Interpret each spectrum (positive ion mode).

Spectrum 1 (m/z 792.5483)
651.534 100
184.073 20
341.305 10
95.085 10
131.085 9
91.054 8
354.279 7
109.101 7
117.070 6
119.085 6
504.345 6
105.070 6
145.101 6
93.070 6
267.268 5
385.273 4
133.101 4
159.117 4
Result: Composition C45H79NO8P+; not identified further. (p = 1.00). Elutes at 1229 s.
Fragment ions: m/z 651.534 C43H71O4+ loss of C2H8NO4P | m/z 504.345 C26H51NO6P+ | m/z 385.273 C25H37O3+ | m/z 354.279 C24H36NO+ | m/z 341.305 C21H41O3+ | m/z 267.268 C18H35O+ | m/z 184.073 C5H15NO4P+ | m/z 159.117 C12H15+ | m/z 145.101 C11H13+ | m/z 133.101 C10H13+ | m/z 131.085 C10H11+ | m/z 119.085 C9H11+ | m/z 117.070 C9H9+ | m/z 109.101 C8H13+ | m/z 105.070 C8H9+ | m/z 95.085 C7H11+ | m/z 93.070 C7H9+ | m/z 91.054 C7H7+

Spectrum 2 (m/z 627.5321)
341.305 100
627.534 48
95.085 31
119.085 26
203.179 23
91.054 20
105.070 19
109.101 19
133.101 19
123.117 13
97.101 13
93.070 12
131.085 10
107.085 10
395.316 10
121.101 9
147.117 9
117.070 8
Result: Ion C41H71O4+, likely [M+H-H2O]+ of C41H72O5; structure open. Class: Glycerolipids. (p = 0.95). Elutes at 1261 s.
Fragment ions: m/z 627.534 C41H71O4+ (precursor) | m/z 395.316 C24H43O4+ | m/z 341.305 C21H41O3+ | m/z 203.179 C15H23+ | m/z 147.117 C11H15+ | m/z 133.101 C10H13+ | m/z 131.085 C10H11+ | m/z 123.117 C9H15+ | m/z 121.101 C9H13+ | m/z 119.085 C9H11+ | m/z 117.070 C9H9+ | m/z 109.101 C8H13+ | m/z 107.085 C8H11+ | m/z 105.070 C8H9+ | m/z 97.101 C7H13+ | m/z 95.085 C7H11+ | m/z 93.070 C7H9+ | m/z 91.054 C7H7+

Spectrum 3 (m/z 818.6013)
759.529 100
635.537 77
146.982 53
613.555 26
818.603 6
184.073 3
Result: Ion C46H86NNaO7P+, likely [M+Na]+ of C46H86NO7P; structure open. Class: Glycerophospholipids. (p = 0.99). Elutes at 1302 s.
Fragment ions: m/z 818.603 C46H86NNaO7P+ (precursor) | m/z 759.529 C43H77NaO7P+ loss of C3H9N | m/z 613.555 C41H73O3+ | m/z 146.982 C2H5NaO4P+

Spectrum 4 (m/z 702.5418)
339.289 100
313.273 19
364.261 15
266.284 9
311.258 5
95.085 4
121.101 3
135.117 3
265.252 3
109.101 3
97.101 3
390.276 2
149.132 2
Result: Ion C39H77NO7P+, likely [M+H]+ of C39H76NO7P; structure open. (p = 0.99). Elutes at 1304 s.
Fragment ions: m/z 364.261 C18H39NO4P+ | m/z 339.289 C21H39O3+ | m/z 313.273 C19H37O3+ | m/z 311.258 C19H35O3+ | m/z 266.284 C18H36N+

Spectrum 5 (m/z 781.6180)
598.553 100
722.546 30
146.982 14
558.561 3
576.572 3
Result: Ion C43H87N2NaO6P+, likely [M+Na]+ of C43H87N2O6P; structure open. Class: Sphingolipids. (p = 0.95). Elutes at 1323 s.
Fragment ions: m/z 722.546 C40H78NNaO6P+ loss of C3H9N | m/z 146.982 C2H5NaO4P+

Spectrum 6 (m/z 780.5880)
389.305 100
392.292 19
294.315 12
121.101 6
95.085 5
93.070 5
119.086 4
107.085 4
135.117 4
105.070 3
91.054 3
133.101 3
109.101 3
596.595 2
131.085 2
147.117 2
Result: Composition C45H83NO7P+; not identified further. Class: Glycerophospholipids. (p = 1.00). Elutes at 1360 s.
Fragment ions: m/z 392.292 C20H43NO4P+ | m/z 389.305 C25H41O3+ | m/z 294.315 C20H40N+ | m/z 121.101 C9H13+ | m/z 95.085 C7H11+ | m/z 93.070 C7H9+

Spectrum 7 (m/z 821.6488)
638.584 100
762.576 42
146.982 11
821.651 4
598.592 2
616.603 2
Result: Ion C46H91N2NaO6P+, likely [M+Na]+ of C46H91N2O6P; structure open. Class: Sphingolipids. (p = 0.99). Elutes at 1367 s.
Fragment ions: m/z 821.651 C46H91N2NaO6P+ (precursor) | m/z 762.576 C43H82NNaO6P+ loss of C3H9N | m/z 146.982 C2H5NaO4P+

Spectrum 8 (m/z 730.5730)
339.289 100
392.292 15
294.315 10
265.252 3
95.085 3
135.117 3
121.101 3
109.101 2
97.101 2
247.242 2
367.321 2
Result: Composition C41H81NO7P+; not identified further. Class: Glycerophospholipids. (p = 1.00). Elutes at 1376 s.
Fragment ions: m/z 392.292 C20H43NO4P+ | m/z 339.289 C21H39O3+ | m/z 294.315 C20H40N+

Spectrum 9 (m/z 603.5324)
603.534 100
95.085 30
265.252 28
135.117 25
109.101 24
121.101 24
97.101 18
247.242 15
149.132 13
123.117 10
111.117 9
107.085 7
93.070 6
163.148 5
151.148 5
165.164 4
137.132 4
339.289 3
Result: Ion C39H71O4+, likely [M+H-H2O]+ of C39H72O5; structure open. (p = 0.96). Elutes at 1397 s.
Fragment ions: m/z 603.534 C39H71O4+ (precursor) | m/z 339.289 C21H39O3+ | m/z 265.252 C18H33O+ | m/z 247.242 C18H31+ | m/z 165.164 C12H21+ | m/z 163.148 C12H19+ | m/z 151.148 C11H19+ | m/z 149.132 C11H17+ | m/z 137.132 C10H17+ | m/z 135.117 C10H15+ | m/z 123.117 C9H15+ | m/z 121.101 C9H13+ | m/z 111.117 C8H15+ | m/z 109.101 C8H13+ | m/z 107.085 C8H11+ | m/z 97.101 C7H13+ | m/z 95.085 C7H11+ | m/z 93.070 C7H9+

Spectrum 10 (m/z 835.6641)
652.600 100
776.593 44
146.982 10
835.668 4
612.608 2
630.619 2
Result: [M+Na]+ of SM 42:2;O2, C47H93N2O6P. (p = 0.95). Elutes at 1398 s.
Fragment ions: m/z 835.668 C47H93N2NaO6P+ (precursor) | m/z 776.593 C44H84NNaO6P+ loss of C3H9N | m/z 146.982 C2H5NaO4P+

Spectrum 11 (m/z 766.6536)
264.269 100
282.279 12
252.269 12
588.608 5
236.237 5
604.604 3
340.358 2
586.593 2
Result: Ion C46H88NO7+, likely [M+H-H2O]+ of C46H89NO8; structure open. Class: Sphingolipids. (p = 0.99). Elutes at 1409 s.
Fragment ions: m/z 588.608 C40H78NO+ loss of C6H10O6 | m/z 282.279 C18H36NO+ | m/z 264.269 C18H34N+ | m/z 252.269 C17H34N+ | m/z 236.237 C16H30N+

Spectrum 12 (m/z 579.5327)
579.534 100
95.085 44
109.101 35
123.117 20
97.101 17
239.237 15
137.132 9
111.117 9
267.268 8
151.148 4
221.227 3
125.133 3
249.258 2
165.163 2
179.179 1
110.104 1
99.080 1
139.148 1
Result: Composition C37H71O4+; not identified further. Class: Glycerolipids. (p = 1.00). Elutes at 1446 s.
Fragment ions: m/z 579.534 C37H71O4+ (precursor) | m/z 267.268 C18H35O+ | m/z 249.258 C18H33+ | m/z 239.237 C16H31O+ | m/z 221.227 C16H29+ | m/z 165.163 C12H21+ | m/z 151.148 C11H19+ | m/z 137.132 C10H17+ | m/z 125.133 C9H17+ | m/z 123.117 C9H15+ | m/z 111.117 C8H15+ | m/z 109.101 C8H13+ | m/z 97.101 C7H13+ | m/z 95.085 C7H11+

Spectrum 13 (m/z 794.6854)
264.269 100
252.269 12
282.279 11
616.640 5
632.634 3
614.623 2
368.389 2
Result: Ion C48H92NO7+, likely [M+H-H2O]+ of C48H93NO8; structure open. Class: Sphingolipids. (p = 0.99). Elutes at 1462 s.
Fragment ions: m/z 616.640 C42H82NO+ loss of C6H10O6 | m/z 282.279 C18H36NO+ | m/z 264.269 C18H34N+ | m/z 252.269 C17H34N+

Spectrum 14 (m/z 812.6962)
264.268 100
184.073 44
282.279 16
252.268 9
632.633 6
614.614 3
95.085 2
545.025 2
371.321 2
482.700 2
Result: Fragments are those of a hexosylceramide. Mass fits HexCer 18:1;O2/24:0, C48H93NO8, as [M+H]+. Double-bond positions are not determined. Elutes at 1463 s.
Fragment ions: m/z 632.633 C42H82NO2+ loss of C6H12O6 | m/z 282.279 C18H36NO+ | m/z 264.268 C18H34N+ | m/z 252.268 C17H34N+

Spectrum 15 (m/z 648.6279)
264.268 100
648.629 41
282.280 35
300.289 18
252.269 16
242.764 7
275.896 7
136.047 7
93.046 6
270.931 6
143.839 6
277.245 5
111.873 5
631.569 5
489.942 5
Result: ceramide; Cer 18:1;O2/24:1; C42H81NO3; [M+H]+. Double-bond positions are not determined. Elutes at 1463 s.
Fragment ions: m/z 648.629 C42H82NO3+ (precursor) | m/z 300.289 C18H38NO2+ | m/z 282.280 C18H36NO+ | m/z 264.268 C18H34N+ | m/z 252.269 C17H34N+

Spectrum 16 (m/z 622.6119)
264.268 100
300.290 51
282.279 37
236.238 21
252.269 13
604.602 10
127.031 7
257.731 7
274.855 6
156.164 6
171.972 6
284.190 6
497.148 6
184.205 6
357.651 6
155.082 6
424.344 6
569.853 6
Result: Head-group and chain ions give ceramide: Cer 18:1;O2/22:0, C40H79NO3, [M+H]+. Double-bond positions are not determined. Elutes at 1467 s.
Fragment ions: m/z 604.602 C40H78NO2+ loss of H2O | m/z 300.290 C18H38NO2+ | m/z 282.279 C18H36NO+ | m/z 264.268 C18H34N+ | m/z 252.269 C17H34N+ | m/z 236.238 C16H30N+ | m/z 184.205 C12H26N+

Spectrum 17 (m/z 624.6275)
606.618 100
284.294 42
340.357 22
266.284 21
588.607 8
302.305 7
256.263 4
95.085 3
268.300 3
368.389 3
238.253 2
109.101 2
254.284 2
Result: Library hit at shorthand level: Cer 40:0;O2 | C40H81NO3 | [M+H]+. Elutes at 1487 s.
Fragment ions: m/z 606.618 C40H80NO2+ loss of H2O | m/z 588.607 C40H78NO+ loss of 2 H2O | m/z 368.389 C24H50NO+ | m/z 340.357 C22H46NO+ | m/z 302.305 C18H40NO2+ | m/z 284.294 C18H38NO+ | m/z 268.300 C18H38N+ | m/z 266.284 C18H36N+ | m/z 256.263 C16H34NO+ | m/z 254.284 C17H36N+ | m/z 238.253 C16H32N+ | m/z 109.101 C8H13+ | m/z 95.085 C7H11+

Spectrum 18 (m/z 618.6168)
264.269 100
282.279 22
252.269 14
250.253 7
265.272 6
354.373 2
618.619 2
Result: Head-group and chain ions give ceramide: Cer 18:1;O2/23:0, C41H81NO3, [M+H-H2O]+. Elutes at 1488 s.
Fragment ions: m/z 618.619 C41H80NO2+ (precursor) | m/z 282.279 C18H36NO+ | m/z 264.269 C18H34N+ | m/z 252.269 C17H34N+ | m/z 250.253 C17H32N+

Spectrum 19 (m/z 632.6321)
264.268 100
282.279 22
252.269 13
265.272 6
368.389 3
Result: Composition C42H82NO2+; not identified further. Class: Sphingolipids. (p = 1.00). Elutes at 1512 s.
Fragment ions: m/z 282.279 C18H36NO+ | m/z 264.268 C18H34N+ | m/z 252.269 C17H34N+

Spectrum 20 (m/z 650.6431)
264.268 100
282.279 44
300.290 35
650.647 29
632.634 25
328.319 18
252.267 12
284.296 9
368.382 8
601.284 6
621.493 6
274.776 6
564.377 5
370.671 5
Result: Fragments are those of a ceramide. Mass fits Cer 18:1;O2/24:0, C42H83NO3, as [M+H]+. Double-bond positions are not determined. Elutes at 1513 s.
Fragment ions: m/z 650.647 C42H84NO3+ (precursor) | m/z 632.634 C42H82NO2+ loss of H2O | m/z 328.319 C20H42NO2+ | m/z 300.290 C18H38NO2+ | m/z 284.296 C18H38NO+ | m/z 282.279 C18H36NO+ | m/z 264.268 C18H34N+

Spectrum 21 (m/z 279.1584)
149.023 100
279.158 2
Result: Ion C16H23O4+, likely [M+H]+ of C16H22O4; structure open. (p = 0.93). Elutes at 1527 s.
Structure candidates for C16H22O4 [M+H]+, most likely first: 29% Dibutyl phthalate, CCCCOC(=O)c1ccccc1C(=O)OCCCC | 7% Octyl hydrogen phthalate, CCCCCCCCOC(=O)c1ccccc1C(=O)O | 7% Diisobutyl phthalate, CC(C)COC(=O)c1ccccc1C(=O)OCC(C)C | 57% something else
Fragment ions: m/z 279.158 C16H23O4+ (precursor) | m/z 149.023 C8H5O3+ loss of C8H18O

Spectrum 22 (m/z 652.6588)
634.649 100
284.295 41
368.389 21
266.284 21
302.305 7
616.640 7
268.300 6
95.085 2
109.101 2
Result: Cer 42:0;O2, C42H85NO3, [M+H]+ (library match). Belongs to ceramide. Elutes at 1532 s.
Fragment ions: m/z 634.649 C42H84NO2+ loss of H2O | m/z 616.640 C42H82NO+ loss of 2 H2O | m/z 368.389 C24H50NO+ | m/z 302.305 C18H40NO2+ | m/z 284.295 C18H38NO+ | m/z 268.300 C18H38N+ | m/z 266.284 C18H36N+ | m/z 109.101 C8H13+ | m/z 95.085 C7H11+

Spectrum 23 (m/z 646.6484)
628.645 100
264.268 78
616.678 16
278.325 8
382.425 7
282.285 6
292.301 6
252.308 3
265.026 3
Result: Fragments are those of a ceramide. Mass fits Cer 18:1;O2/25:0, C43H85NO3, as [M+H-H2O]+. Double-bond positions are not determined. Elutes at 1537 s.
Fragment ions: m/z 292.301 C20H38N+ | m/z 264.268 C18H34N+

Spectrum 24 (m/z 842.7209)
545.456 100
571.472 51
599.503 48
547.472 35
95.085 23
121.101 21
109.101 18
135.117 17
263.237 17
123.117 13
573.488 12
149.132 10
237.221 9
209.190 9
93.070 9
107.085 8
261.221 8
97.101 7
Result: Level 3: TG 50:5 | C53H92O6 | [M+NH4]+. Elutes at 1568 s.
Fragment ions: m/z 599.503 C39H67O4+ | m/z 573.488 C37H65O4+ | m/z 571.472 C37H63O4+ | m/z 547.472 C35H63O4+ | m/z 545.456 C35H61O4+ | m/z 263.237 C18H31O+ | m/z 261.221 C18H29O+ | m/z 237.221 C16H29O+ | m/z 209.190 C14H25O+ | m/z 149.132 C11H17+ | m/z 135.117 C10H15+ | m/z 123.117 C9H15+ | m/z 121.101 C9H13+ | m/z 109.101 C8H13+ | m/z 107.085 C8H11+ | m/z 97.101 C7H13+ | m/z 95.085 C7H11+ | m/z 93.070 C7H9+

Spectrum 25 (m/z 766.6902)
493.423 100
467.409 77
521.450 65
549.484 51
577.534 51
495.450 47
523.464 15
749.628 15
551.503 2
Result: Lipid: TG 44:1 (C47H88O6, [M+NH4]+). Only the total of carbons and double bonds is known. Elutes at 1592 s.
Fragment ions: m/z 493.423 C31H57O4+ | m/z 467.409 C29H55O4+

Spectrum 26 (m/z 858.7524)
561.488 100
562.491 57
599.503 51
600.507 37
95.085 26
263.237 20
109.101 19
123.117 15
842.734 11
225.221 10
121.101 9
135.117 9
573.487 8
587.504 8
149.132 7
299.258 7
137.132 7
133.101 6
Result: Lipid: TG 51:4 (C54H96O6, [M+NH4]+). Only the total of carbons and double bonds is known. Elutes at 1615 s.
Fragment ions: m/z 842.734 C54H98O6+• | m/z 599.503 C39H67O4+ | m/z 587.504 C38H67O4+ | m/z 573.487 C37H65O4+ | m/z 561.488 C36H65O4+ | m/z 299.258 C18H35O3+ | m/z 263.237 C18H31O+ | m/z 225.221 C15H29O+ | m/z 149.132 C11H17+ | m/z 137.132 C10H17+ | m/z 135.117 C10H15+ | m/z 133.101 C10H13+ | m/z 123.117 C9H15+ | m/z 121.101 C9H13+ | m/z 109.101 C8H13+ | m/z 95.085 C7H11+

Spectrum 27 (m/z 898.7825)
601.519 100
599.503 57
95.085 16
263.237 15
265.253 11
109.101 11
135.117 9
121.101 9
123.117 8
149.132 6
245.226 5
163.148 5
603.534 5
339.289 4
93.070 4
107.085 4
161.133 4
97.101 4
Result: triacylglycerol; TG 54:5; C57H100O6; [M+NH4]+. Elutes at 1632 s.
Fragment ions: m/z 603.534 C39H71O4+ | m/z 601.519 C39H69O4+ | m/z 599.503 C39H67O4+ | m/z 339.289 C21H39O3+ | m/z 265.253 C18H33O+ | m/z 263.237 C18H31O+ | m/z 245.226 C18H29+ | m/z 163.148 C12H19+ | m/z 161.133 C12H17+ | m/z 149.132 C11H17+ | m/z 135.117 C10H15+ | m/z 123.117 C9H15+ | m/z 121.101 C9H13+ | m/z 109.101 C8H13+ | m/z 107.085 C8H11+ | m/z 95.085 C7H11+ | m/z 93.070 C7H9+

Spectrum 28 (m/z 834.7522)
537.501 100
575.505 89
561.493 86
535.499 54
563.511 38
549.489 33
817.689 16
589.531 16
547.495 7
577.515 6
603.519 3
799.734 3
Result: Lipid: TG 49:2 (C52H96O6, [M+NH4]+). Elutes at 1641 s.
Fragment ions: m/z 575.505 C37H67O4+ | m/z 549.489 C35H65O4+

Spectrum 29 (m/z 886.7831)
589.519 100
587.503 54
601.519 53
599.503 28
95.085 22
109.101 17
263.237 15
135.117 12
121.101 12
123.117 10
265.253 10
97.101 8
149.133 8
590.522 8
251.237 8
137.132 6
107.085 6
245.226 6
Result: Level 3: TG 53:4 | C56H100O6 | [M+NH4]+. Only the total of carbons and double bonds is known. Elutes at 1641 s.
Fragment ions: m/z 601.519 C39H69O4+ | m/z 599.503 C39H67O4+ | m/z 589.519 C38H69O4+ | m/z 587.503 C38H67O4+ | m/z 265.253 C18H33O+ | m/z 263.237 C18H31O+ | m/z 251.237 C17H31O+ | m/z 245.226 C18H29+ | m/z 149.133 C11H17+ | m/z 137.132 C10H17+ | m/z 135.117 C10H15+ | m/z 123.117 C9H15+ | m/z 121.101 C9H13+ | m/z 109.101 C8H13+ | m/z 107.085 C8H11+ | m/z 97.101 C7H13+ | m/z 95.085 C7H11+

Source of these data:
Species: Homo sapiens
Mass spectrometer: LTQ Velos ETD
Clinical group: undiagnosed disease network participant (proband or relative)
Material: blood plasma
Method: LC-MS/MS lipidomics, positive mode
Data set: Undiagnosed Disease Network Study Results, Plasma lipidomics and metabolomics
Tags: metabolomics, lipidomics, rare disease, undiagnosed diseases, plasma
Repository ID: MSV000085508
